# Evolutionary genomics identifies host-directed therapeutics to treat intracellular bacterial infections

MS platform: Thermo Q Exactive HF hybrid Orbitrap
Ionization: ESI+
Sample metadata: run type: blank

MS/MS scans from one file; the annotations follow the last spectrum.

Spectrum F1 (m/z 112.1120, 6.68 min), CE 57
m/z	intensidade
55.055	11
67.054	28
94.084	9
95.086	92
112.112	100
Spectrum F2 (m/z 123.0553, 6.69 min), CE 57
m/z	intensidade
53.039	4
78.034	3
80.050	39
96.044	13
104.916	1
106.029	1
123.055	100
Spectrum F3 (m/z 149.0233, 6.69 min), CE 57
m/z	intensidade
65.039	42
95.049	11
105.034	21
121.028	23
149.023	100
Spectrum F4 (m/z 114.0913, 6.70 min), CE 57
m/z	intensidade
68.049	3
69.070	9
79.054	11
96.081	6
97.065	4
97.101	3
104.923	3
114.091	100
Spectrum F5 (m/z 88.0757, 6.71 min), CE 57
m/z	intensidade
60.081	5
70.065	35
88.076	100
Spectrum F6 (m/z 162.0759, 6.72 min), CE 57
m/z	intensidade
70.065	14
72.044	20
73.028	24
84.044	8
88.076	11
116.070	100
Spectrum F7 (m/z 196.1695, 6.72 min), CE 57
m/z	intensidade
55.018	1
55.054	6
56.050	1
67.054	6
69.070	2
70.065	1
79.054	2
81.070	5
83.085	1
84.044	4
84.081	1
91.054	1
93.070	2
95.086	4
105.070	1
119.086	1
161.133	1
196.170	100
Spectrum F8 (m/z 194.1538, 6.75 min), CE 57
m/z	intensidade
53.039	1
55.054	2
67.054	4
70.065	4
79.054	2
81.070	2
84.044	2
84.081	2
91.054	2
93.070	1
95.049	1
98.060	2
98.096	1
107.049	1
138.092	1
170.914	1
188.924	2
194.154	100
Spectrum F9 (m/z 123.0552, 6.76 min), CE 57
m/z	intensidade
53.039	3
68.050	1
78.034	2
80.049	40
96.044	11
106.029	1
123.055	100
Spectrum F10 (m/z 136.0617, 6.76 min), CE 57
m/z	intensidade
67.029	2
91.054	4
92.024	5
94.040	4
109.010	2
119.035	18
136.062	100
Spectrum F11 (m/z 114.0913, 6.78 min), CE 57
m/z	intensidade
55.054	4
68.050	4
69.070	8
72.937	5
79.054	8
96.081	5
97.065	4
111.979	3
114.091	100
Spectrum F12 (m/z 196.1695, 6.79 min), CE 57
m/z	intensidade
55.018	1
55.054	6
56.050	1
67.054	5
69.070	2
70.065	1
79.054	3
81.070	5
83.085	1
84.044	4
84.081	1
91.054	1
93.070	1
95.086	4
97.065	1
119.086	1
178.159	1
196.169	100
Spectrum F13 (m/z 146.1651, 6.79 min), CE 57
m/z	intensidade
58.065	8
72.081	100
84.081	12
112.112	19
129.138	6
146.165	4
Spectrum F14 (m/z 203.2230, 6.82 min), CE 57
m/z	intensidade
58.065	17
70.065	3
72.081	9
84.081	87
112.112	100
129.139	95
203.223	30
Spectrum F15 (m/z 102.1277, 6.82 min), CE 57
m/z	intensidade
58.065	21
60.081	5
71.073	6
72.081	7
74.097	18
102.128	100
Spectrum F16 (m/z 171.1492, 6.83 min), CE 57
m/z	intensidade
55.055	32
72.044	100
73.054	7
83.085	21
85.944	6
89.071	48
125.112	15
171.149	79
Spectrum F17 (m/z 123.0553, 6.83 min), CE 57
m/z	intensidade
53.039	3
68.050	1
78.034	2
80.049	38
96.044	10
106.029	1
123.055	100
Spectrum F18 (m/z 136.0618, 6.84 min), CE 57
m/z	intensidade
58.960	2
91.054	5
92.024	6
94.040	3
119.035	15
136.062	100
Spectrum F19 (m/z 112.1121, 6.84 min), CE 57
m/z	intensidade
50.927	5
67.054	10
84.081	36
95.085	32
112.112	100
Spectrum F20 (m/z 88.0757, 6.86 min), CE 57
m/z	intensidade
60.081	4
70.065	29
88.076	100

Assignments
F1 (112.1120): Composition C7H14N+; not identified further. Possibly formed in the source.
Peak assignments: 112.112 = precursor | 95.086 = C7H11+ | 67.054 = C5H7+ | 55.055 = C4H7+
F2 (123.0553): [M+H]+ of Nicotinamide (C6H6N2O); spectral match. N=C(O)c1cccnc1. (Organoheterocyclic compounds > Pyridines and derivatives).
Peak assignments: 123.055 = precursor | 106.029 = C6H4NO+ | 96.044 = C5H6NO+ | 80.050 = C5H6N+ | 78.034 = C5H4N+ | 53.039 = C4H5+
F3 (149.0233): Composition C8H5O3+; not identified further. Possibly formed in the source.
Peak assignments: 149.023 = precursor | 121.028 = C7H5O2+ | 105.034 = C7H5O+ | 65.039 = C5H5+
F4 (114.0913): Composition C6H12NO+; not identified further.
Peak assignments: 114.091 = precursor | 97.065 = C6H9O+ | 96.081 = C6H10N+ | 79.054 = C6H7+ | 69.070 = C5H9+ | 68.049 = C4H6N+
F5 (88.0757): Ion C4H10NO+, likely [M+H]+ of C4H9NO; structure open.
Chance of each structure for C4H9NO [M+H]+: Isobutyramide, CC(C)C(N)=O (0.04) | 2-(1-Aziridinyl)ethanol, OCCN1CC1 (0.04) | pyrrolidin-3-ol, OC1CCNC1 (0.03) | something else (0.89)
Peak assignments: 88.076 = precursor | 70.065 = C4H8N+ | 60.081 = C3H10N+
F6 (162.0759): Ion C6H12NO4+, likely [M+H]+ of C6H11NO4; structure open.
Peak assignments: 116.070 = C5H10NO2+ | 88.076 = C4H10NO+ | 84.044 = C4H6NO+ | 73.028 = C3H5O2+ | 72.044 = C3H6NO+ | 70.065 = C4H8N+
F7 (196.1695): Composition C12H22NO+; not identified further.
Peak assignments: 196.170 = precursor | 161.133 = C12H17+ | 119.086 = C9H11+ | 105.070 = C8H9+ | 95.086 = C7H11+ | 93.070 = C7H9+ | 91.054 = C7H7+ | 84.081 = C5H10N+ | 84.044 = C4H6NO+ | 83.085 = C6H11+ | 81.070 = C6H9+ | 79.054 = C6H7+ | 70.065 = C4H8N+ | 69.070 = C5H9+ | 67.054 = C5H7+ | 56.050 = C3H6N+ | 55.054 = C4H7+ | 55.018 = C3H3O+
F8 (194.1538): Ion C12H20NO+, likely [M+H]+ of C12H19NO; structure open.
Chance of each structure for C12H19NO [M+H]+: 1-azatricyclo[7.3.1.05,13]tridecan-2-one, O=C1CCC2CCCC3CCCN1C32 (0.15) | 4-methyl-9-azatricyclo[7.3.0.03,5]dodecan-8-one, CC1C2CCC(=O)N3CCCC3CC12 (0.06) | C=CCC1CCCC(=O)N2CCCC12 (0.05) | something else (0.74)
Peak assignments: 194.154 = precursor | 138.092 = C8H12NO+ | 107.049 = C7H7O+ | 98.096 = C6H12N+ | 98.060 = C5H8NO+ | 95.049 = C6H7O+ | 93.070 = C7H9+ | 91.054 = C7H7+ | 84.081 = C5H10N+ | 84.044 = C4H6NO+ | 81.070 = C6H9+ | 79.054 = C6H7+ | 70.065 = C4H8N+ | 67.054 = C5H7+ | 55.054 = C4H7+ | 53.039 = C4H5+
F9 (123.0552): Nicotinamide, C6H6N2O, [M+H]+, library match (level 2). SMILES N=C(O)c1cccnc1. Belongs to Pyridines and derivatives.
Peak assignments: 123.055 = precursor | 106.029 = C6H4NO+ | 96.044 = C5H6NO+ | 80.049 = C5H6N+ | 78.034 = C5H4N+ | 68.050 = C4H6N+ | 53.039 = C4H5+
F10 (136.0617): Composition C5H6N5+; not identified further. Likely class: Imidazopyrimidines.
Peak assignments: 136.062 = precursor | 119.035 = C5H3N4+ | 94.040 = C4H4N3+ | 92.024 = C4H2N3+ | 67.029 = C3H3N2+
F11 (114.0913): Composition C6H12NO+; not identified further.
Peak assignments: 114.091 = precursor | 97.065 = C6H9O+ | 96.081 = C6H10N+ | 79.054 = C6H7+ | 69.070 = C5H9+ | 68.050 = C4H6N+ | 55.054 = C4H7+
F12 (196.1695): Ion C12H22NO+, likely [M+H]+ of C12H21NO; structure open.
Chance of each structure for C12H21NO [M+H]+: 5-[(E)-oct-1-enyl]pyrrolidin-2-one, CCCCCCC=CC1CCC(=O)N1 (0.17) | something else (0.83)
Peak assignments: 196.169 = precursor | 178.159 = C12H20N+ | 119.086 = C9H11+ | 97.065 = C6H9O+ | 95.086 = C7H11+ | 93.070 = C7H9+ | 91.054 = C7H7+ | 84.081 = C5H10N+ | 84.044 = C4H6NO+ | 83.085 = C6H11+ | 81.070 = C6H9+ | 79.054 = C6H7+ | 70.065 = C4H8N+ | 69.070 = C5H9+ | 67.054 = C5H7+ | 56.050 = C3H6N+ | 55.054 = C4H7+ | 55.018 = C3H3O+
F13 (146.1651): C7H19N3, seen as [M+H]+. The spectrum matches spermidine, NCCCCNCCCN (MSI level 2). Belongs to Organic nitrogen compounds / Organonitrogen compounds.
Peak assignments: 146.165 = precursor | 129.138 = C7H17N2+ | 72.081 = C4H10N+ from *CCCCN | 58.065 = C3H8N+
F14 (203.2230): [M+H]+ of Spermine (C10H26N4); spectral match. NCCCNCCCCNCCCN. Class: Organic nitrogen compounds > Organonitrogen compounds.
Peak assignments: 203.223 = precursor | 129.139 = C7H17N2+ from *CCCCNCCCN | 84.081 = C5H10N+ | 72.081 = C4H10N+ | 70.065 = C4H8N+ | 58.065 = C3H8N+
F15 (102.1277): Composition C6H16N+; not identified further. Likely class: Organonitrogen compounds.
Peak assignments: 102.128 = precursor | 74.097 = C4H12N+ | 72.081 = C4H10N+ | 60.081 = C3H10N+ | 58.065 = C3H8N+
F16 (171.1492): Ion C9H19N2O+, likely [M+H]+ of C9H18N2O; structure open.
Chance of each structure for C9H18N2O [M+H]+: 3-Cyclohexyl-1,1-dimethylurea, CN(C)C(=O)NC1CCCCC1 (0.27) | something else (0.73)
Peak assignments: 171.149 = precursor | 89.071 = C3H9N2O+ | 83.085 = C6H11+ | 72.044 = C3H6NO+ | 55.055 = C4H7+
F17 (123.0553): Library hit: Nicotinamide; C6H6N2O; [M+H]+; N=C(O)c1cccnc1. No standard was run, so an isomer is possible. Class: Organoheterocyclic compounds > Pyridines and derivatives.
Peak assignments: 123.055 = precursor | 106.029 = C6H4NO+ | 96.044 = C5H6NO+ | 80.049 = C5H6N+ | 78.034 = C5H4N+ | 68.050 = C4H6N+ | 53.039 = C4H5+
F18 (136.0618): Composition C5H6N5+; not identified further. Likely class: Imidazopyrimidines.
Peak assignments: 136.062 = precursor | 119.035 = C5H3N4+ | 94.040 = C4H4N3+ | 92.024 = C4H2N3+
F19 (112.1121): Composition C7H14N+; not identified further. Possibly formed in the source.
Peak assignments: 112.112 = precursor | 95.085 = C7H11+ | 84.081 = C5H10N+ | 67.054 = C5H7+
F20 (88.0757): Ion C4H10NO+, likely [M+H]+ of C4H9NO; structure open.
Chance of each structure for C4H9NO [M+H]+: Isobutyramide, CC(C)C(N)=O (0.08) | 2-(1-Aziridinyl)ethanol, OCCN1CC1 (0.05) | pyrrolidin-3-ol, OC1CCNC1 (0.03) | something else (0.84)
Peak assignments: 88.076 = precursor | 70.065 = C4H8N+ | 60.081 = C3H10N+
